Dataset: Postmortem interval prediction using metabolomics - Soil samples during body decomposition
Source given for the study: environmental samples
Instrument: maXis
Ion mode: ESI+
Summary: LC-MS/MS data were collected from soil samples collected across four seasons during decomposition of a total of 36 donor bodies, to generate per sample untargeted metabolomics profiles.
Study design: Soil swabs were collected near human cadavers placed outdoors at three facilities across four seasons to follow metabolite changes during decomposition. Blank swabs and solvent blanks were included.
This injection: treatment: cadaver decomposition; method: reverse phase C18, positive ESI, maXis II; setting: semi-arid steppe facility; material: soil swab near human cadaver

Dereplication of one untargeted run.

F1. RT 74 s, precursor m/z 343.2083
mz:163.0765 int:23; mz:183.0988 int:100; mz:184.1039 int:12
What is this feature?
Ion formula C16H32NaO6+; adduct and structure open. Estimated probability 0.97.
Peak assignments: 183.0988 C8H16NaO3+ | 163.0765 C10H11O2+

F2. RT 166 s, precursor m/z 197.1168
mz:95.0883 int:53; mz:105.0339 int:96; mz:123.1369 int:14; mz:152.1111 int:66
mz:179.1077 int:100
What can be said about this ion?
Ion formula C11H17O3+; adduct and structure open. Estimated probability 0.93.
Chance of each structure for C11H16O3 [M+H]+: 2-(2,3-dihydrofuran-4-yl)-8-oxabicyclo[3.2.1]octan-2-ol, OC1(C2=COCC2)CCC2CCC1O2, p=0.30 | 7,10-dioxadispiro[4.0.46.35]tridecan-4-one, O=C1CCCC12CCCC21OCCO1, p=0.08 | 4,13-dioxabicyclo[8.2.1]tridec-1(12)-en-5-one, O=C1CCCCC2CC=C(CCO1)O2, p=0.05 | 1-(3,4-dimethoxyphenyl)propan-1-ol, CCC(O)c1ccc(OC)c(OC)c1, p=0.05 | something else, p=0.52
Peak assignments: 179.1077 C11H15O2+ (H2O lost) | 105.0339 C7H5O+ (C4H12O2 lost)

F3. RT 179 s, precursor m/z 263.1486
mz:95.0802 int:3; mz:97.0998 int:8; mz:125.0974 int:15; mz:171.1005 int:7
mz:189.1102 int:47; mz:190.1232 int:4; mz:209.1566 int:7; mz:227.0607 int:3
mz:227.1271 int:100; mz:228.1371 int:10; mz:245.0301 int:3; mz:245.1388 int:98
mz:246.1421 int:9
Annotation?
Likely formula C12H22O6 ([M+H]+, ion C12H23O6+). Estimated probability 0.98.
Peak assignments: 245.1388 C12H21O5+ (H2O lost) | 227.1271 C12H19O4+ (2 H2O lost) | 189.1102 C9H17O4+ (C3H6O2 lost) | 171.1005 C9H15O3+ (C3H8O3 lost) | 125.0974 C8H13O+ | 97.0998 C7H13+

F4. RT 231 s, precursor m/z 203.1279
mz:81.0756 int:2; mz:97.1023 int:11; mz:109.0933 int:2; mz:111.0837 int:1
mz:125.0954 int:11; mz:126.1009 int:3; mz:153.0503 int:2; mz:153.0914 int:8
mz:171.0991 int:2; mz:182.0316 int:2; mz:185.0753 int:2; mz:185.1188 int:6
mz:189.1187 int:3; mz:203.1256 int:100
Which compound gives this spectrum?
Likely formula C10H18O4 ([M+H]+, ion C10H19O4+). Estimated probability 0.94.
Chance of each structure for C10H18O4 [M+H]+: COC(=O)CCCCCCCC(=O)O, p=0.44 | something else, p=0.56
Peak assignments: 203.1256 precursor | 185.1188 C10H17O3+ (H2O lost) | 153.0914 C9H13O2+ (CH6O2 lost) | 125.0954 C8H13O+ (C2H6O3 lost) | 97.1023 C7H13+

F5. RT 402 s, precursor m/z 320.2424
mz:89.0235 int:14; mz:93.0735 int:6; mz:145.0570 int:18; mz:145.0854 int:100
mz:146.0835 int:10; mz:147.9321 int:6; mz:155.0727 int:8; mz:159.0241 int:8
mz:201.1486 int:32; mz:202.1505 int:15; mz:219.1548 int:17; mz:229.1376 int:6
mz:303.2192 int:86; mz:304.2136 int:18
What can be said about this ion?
Likely formula C16H30O5 ([M+NH4]+, ion C16H34NO5+). Estimated probability 0.93.
Peak assignments: 304.2136 C15H30NO5+ (CH4 lost) | 303.2192 C16H31O5+ (NH3 lost) | 201.1486 C11H21O3+ | 145.0854 C7H13O3+ | 89.0235 C3H5O3+

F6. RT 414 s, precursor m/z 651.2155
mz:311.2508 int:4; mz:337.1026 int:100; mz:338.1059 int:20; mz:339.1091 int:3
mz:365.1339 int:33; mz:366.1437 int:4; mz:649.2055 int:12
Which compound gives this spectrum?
Ion formula C36H36NaO10+; adduct and structure open. Estimated probability 0.98.
